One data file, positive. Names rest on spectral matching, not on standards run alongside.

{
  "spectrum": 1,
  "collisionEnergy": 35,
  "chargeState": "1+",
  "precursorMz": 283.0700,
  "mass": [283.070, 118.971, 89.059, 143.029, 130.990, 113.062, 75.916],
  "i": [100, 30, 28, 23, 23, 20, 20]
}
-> Unassigned. Observed at 11.4 min.

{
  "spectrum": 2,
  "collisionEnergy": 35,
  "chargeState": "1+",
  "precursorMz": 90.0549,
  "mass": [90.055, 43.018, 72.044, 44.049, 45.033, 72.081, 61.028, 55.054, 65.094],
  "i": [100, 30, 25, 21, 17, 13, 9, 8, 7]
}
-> C3H7NO2, [M+H]+: beta-Alanine or an isomer (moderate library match). C(N)CC(=O)O. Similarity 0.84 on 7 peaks. Observed at 11.6 min.
Peak formulas, by exact mass: 43.018 C2H3O+ loss of CH5NO; 44.049 C2H6N+ loss of CH2O2; 45.033 C2H5O+ loss of CH3NO; 61.028 C2H5O2+ loss of CH3N; 72.044 C3H6NO+ loss of H2O; 90.055 C3H8NO2+ (precursor)

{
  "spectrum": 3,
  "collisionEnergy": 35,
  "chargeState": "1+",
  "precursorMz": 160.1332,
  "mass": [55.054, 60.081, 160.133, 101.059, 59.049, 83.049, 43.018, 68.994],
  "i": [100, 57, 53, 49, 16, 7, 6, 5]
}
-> The ion is C8H18NO2+. Confidence 1.00. Observed at 11.6 min.
Peak formulas, by exact mass: 43.018 C2H3O+; 55.054 C4H7+; 59.049 C3H7O+; 60.081 C3H10N+; 83.049 C5H7O+ loss of C3H11NO; 101.059 C5H9O2+ loss of C3H9N; 160.133 C8H18NO2+ (precursor)

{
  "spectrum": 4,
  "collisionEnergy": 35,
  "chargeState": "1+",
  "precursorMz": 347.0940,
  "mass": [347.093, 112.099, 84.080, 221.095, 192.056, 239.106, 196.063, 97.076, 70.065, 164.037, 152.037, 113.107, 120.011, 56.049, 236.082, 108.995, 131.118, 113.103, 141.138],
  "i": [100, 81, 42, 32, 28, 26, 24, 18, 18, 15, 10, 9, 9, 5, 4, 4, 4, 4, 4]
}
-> Ion C10H23N2O7S2+, likely [M+H]+ of C10H22N2O7S2; structure open. Confidence 0.97. Observed at 11.6 min.
Peak formulas, by exact mass: 56.049 C3H6N+; 70.065 C4H8N+; 84.080 C5H10N+; 97.076 C5H9N2+; 108.995 C2H5O3S+; 113.107 C6H13N2+; 120.011 C3H6NO2S+; 131.118 C6H15N2O+; 141.138 C8H17N2+; 152.037 C4H10NO3S+; 164.037 C5H10NO3S+; 196.063 C6H14NO4S+; 221.095 C8H17N2O3S+; 239.106 C8H19N2O4S+; 347.093 C10H23N2O7S2+ (precursor)
Ranked candidates for C10H22N2O7S2 [M+H]+: O=S(=O)(O)CCOCCN1CCN(CCS(=O)(=O)O)CC1 (in silico) 21%; O=S(=O)(O)CCOS(=O)(=O)CCN1CCN(CCO)CC1 5%; other 74%

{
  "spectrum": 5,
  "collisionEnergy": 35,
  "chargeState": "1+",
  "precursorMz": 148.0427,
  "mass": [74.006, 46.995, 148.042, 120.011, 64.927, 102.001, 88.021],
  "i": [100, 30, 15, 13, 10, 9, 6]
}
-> The ion is C5H10NO2S+. Confidence 0.99. Observed at 11.6 min.
Peak formulas, by exact mass: 46.995 CH3S+; 74.006 C2H4NS+ loss of C3H6O2; 88.021 C3H6NS+ loss of C2H4O2; 102.001 C3H4NOS+ loss of C2H6O; 120.011 C3H6NO2S+ loss of C2H4; 148.042 C5H10NO2S+ (precursor)

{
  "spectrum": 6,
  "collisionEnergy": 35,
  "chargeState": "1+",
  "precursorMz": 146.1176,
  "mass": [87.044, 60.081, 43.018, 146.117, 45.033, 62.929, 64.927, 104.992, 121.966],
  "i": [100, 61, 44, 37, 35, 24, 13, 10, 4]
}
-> Ion C7H16NO2+, likely [M]+ of C7H16NO2; structure open. Confidence 0.99. Observed at 11.6 min.
Peak formulas, by exact mass: 43.018 C2H3O+; 45.033 C2H5O+; 60.081 C3H10N+ loss of C4H6O2; 87.044 C4H7O2+ loss of C3H9N; 146.117 C7H16NO2+ (precursor)
Ranked candidates for C7H16NO2 [M]+: Acetylcholine, CC(=O)OCC[N+](C)(C)C 30%; 1-acetyloxyethyl(trimethyl)azanium, CC(=O)OC(C)[N+](C)(C)C 12%; Deoxycarnitine, C[N+](C)(C)CCCC(=O)O 10%; 2-formyloxypropyl(trimethyl)azanium, CC(C[N+](C)(C)C)OC=O 6%; other 42%

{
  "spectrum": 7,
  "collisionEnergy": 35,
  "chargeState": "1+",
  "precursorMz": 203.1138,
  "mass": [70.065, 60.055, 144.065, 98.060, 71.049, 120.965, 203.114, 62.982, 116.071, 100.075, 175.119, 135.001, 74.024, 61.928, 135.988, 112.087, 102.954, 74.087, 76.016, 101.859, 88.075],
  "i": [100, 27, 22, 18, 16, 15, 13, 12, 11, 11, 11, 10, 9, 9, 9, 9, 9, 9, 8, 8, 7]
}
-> The ion is C7H15N4O3+. Confidence 0.96. Observed at 11.7 min.
Peak formulas, by exact mass: 70.065 C4H8N+; 71.049 C4H7O+; 74.024 C2H4NO2+; 88.075 C4H10NO+; 98.060 C5H8NO+; 100.075 C5H10NO+; 112.087 C5H10N3+ loss of C2H5NO3; 116.071 C5H10NO2+ loss of C2H5N3O; 144.065 C6H10NO3+ loss of CH5N3; 175.119 C6H15N4O2+ loss of CO; 203.114 C7H15N4O3+ (precursor)

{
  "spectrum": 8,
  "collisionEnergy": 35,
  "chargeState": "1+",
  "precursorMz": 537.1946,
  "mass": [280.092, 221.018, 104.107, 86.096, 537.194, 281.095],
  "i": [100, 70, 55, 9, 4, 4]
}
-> The ion is C16H40N2NaO12P2+. Confidence 0.97. Observed at 11.8 min.
Peak formulas, by exact mass: 86.096 C5H12N+; 104.107 C5H14NO+; 280.092 C8H20NNaO6P+; 537.194 C16H40N2NaO12P2+ (precursor)

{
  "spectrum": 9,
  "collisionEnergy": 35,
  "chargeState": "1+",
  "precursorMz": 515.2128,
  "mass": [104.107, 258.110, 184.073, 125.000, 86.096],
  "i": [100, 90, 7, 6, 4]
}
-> The ion is C16H41N2O12P2+. Confidence 0.95. Observed at 11.8 min.
Peak formulas, by exact mass: 86.096 C5H12N+; 104.107 C5H14NO+; 125.000 C2H6O4P+; 184.073 C5H15NO4P+; 258.110 C8H21NO6P+

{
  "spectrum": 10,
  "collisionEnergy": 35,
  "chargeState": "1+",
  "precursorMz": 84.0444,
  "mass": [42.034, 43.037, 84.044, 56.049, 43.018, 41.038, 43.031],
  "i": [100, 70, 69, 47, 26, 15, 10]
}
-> The ion is C4H6NO+. May be an in-source fragment. Confidence 0.97. Observed at 11.9 min.
Peak formulas, by exact mass: 41.038 C3H5+ loss of HNCO; 42.034 C2H4N+ loss of C2H2O; 43.018 C2H3O+ loss of C2H3N; 56.049 C3H6N+ loss of CO; 84.044 C4H6NO+ (precursor)

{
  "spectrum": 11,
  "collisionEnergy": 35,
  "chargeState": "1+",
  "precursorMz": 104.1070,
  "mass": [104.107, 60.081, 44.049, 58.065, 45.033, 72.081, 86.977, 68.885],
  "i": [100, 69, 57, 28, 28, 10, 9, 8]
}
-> The ion is C5H14NO+. Likely class: Organonitrogen compounds. May be an in-source fragment. Confidence 1.00. Observed at 11.9 min.
Peak formulas, by exact mass: 44.049 C2H6N+ loss of C3H8O; 45.033 C2H5O+ loss of C3H9N; 58.065 C3H8N+ loss of C2H6O; 60.081 C3H10N+ loss of C2H4O; 72.081 C4H10N+ loss of CH4O; 104.107 C5H14NO+ (precursor)

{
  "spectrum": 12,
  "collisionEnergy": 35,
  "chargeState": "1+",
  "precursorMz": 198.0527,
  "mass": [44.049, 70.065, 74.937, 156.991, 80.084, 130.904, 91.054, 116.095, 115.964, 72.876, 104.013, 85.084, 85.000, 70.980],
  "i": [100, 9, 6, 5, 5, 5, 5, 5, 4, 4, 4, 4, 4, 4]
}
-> The ion is C5H13NO5P+. Another ion of the same compound would help confirm this. Confidence 0.93. Observed at 12.0 min.
Peak formulas, by exact mass: 44.049 C2H6N+; 70.065 C4H8N+

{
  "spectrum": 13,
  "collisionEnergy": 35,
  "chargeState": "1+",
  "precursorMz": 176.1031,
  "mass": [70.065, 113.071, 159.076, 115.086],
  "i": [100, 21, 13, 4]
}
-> C6H13N3O3, seen as [M+H]+. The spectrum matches Citrulline, NC(=O)NCCCC(N)C(=O)O (MSI level 2). Stereochemistry is not determined. Observed at 12.1 min.
Peak formulas, by exact mass: 70.065 C4H8N+; 113.071 C5H9N2O+ loss of CH5NO2; 115.086 C5H11N2O+ loss of CH3NO2; 159.076 C6H11N2O3+ loss of NH3

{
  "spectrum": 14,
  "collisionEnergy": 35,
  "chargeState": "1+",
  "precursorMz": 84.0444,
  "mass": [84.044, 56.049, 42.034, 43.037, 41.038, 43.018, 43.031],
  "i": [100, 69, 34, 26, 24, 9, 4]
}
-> The ion is C4H6NO+. Confidence 1.00. Observed at 12.4 min.
Peak formulas, by exact mass: 41.038 C3H5+ loss of HNCO; 42.034 C2H4N+ loss of C2H2O; 43.018 C2H3O+ loss of C2H3N; 56.049 C3H6N+ loss of CO; 84.044 C4H6NO+ (precursor)

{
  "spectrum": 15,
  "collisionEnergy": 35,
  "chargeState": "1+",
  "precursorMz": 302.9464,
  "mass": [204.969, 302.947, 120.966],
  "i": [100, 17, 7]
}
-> No confident match or formula. Observed at 12.4 min.

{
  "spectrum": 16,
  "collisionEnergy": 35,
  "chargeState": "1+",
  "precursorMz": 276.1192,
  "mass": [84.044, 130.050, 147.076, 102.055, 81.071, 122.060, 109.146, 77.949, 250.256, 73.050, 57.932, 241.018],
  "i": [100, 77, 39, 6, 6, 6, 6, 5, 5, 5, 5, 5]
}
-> The ion is C10H18N3O6+. Likely class: Carboxylic acids and derivatives. Confidence 1.00. Observed at 12.7 min.
Peak formulas, by exact mass: 84.044 C4H6NO+; 102.055 C4H8NO2+; 122.060 C7H8NO+; 130.050 C5H8NO3+; 147.076 C5H11N2O3+

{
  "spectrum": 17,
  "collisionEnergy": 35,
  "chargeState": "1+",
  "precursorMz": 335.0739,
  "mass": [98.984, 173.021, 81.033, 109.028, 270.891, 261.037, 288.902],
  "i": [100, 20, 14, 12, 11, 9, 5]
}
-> Ion C9H20O11P+, likely [M+H]+ of C9H19O11P; structure open. Likely class: Glycerophospholipids. Confidence 0.99. Observed at 12.8 min.
Peak formulas, by exact mass: 81.033 C5H5O+; 98.984 H4O4P+; 109.028 C6H5O2+; 173.021 C3H10O6P+; 261.037 C6H14O9P+ loss of C3H6O2
Ranked candidates for C9H19O11P [M+H]+: Glycerylphosphoinositol, O=P(O)(OCC(O)CO)OC1C(O)C(O)C(O)C(O)C1O 39%; O=P(O)(OCC(O)CO)OC1OC(CO)C(O)C(O)C1O 4%; O=P(O)(OC(CO)CO)OC1C(O)C(O)C(O)C(O)C1O (in silico) 3%; other 54%

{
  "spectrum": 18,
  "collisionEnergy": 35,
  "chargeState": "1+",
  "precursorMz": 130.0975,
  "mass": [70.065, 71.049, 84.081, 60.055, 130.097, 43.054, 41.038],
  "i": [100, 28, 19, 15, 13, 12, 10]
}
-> The ion is C5H12N3O+. May be an in-source fragment. Confidence 0.99. Observed at 12.8 min.
Peak formulas, by exact mass: 41.038 C3H5+ loss of C2H7N3O; 43.054 C3H7+ loss of C2H5N3O; 70.065 C4H8N+ loss of CH4N2O; 71.049 C4H7O+ loss of CH5N3; 130.097 C5H12N3O+ (precursor)

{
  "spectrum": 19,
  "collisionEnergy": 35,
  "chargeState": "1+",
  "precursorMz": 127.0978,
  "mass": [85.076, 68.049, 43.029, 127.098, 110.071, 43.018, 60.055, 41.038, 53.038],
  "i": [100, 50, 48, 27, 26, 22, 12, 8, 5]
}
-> Ion C5H11N4+, likely [M+H]+ of C5H10N4; structure open. Confidence 0.97. Observed at 12.9 min.
Peak formulas, by exact mass: 41.038 C3H5+ loss of C2H6N4; 68.049 C4H6N+ loss of CH5N3; 85.076 C4H9N2+ loss of CH2N2; 110.071 C5H8N3+ loss of NH3; 127.098 C5H11N4+ (precursor)
Ranked candidates for C5H10N4 [M+H]+: 2-(3-cyanopropyl)guanidine, N#CCCCN=C(N)N 50%; CC1CC=NN1C(=N)N (in silico) 3%; other 47%

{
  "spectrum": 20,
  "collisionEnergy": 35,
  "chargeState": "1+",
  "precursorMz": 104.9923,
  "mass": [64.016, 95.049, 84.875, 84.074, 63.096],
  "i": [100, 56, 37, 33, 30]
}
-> Unassigned. Observed at 13.3 min.

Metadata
Sample origin: Homo sapiens
Mass spectrometer: Thermo Orbitrap Fusion Lumos Tribrid
Method: HILIC positive mode
Material: CAR-T cells
Health: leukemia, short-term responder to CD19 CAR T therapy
Treatment: rapamycin (mTOR inhibitor)
Run details: outcome: Short term responders
Project: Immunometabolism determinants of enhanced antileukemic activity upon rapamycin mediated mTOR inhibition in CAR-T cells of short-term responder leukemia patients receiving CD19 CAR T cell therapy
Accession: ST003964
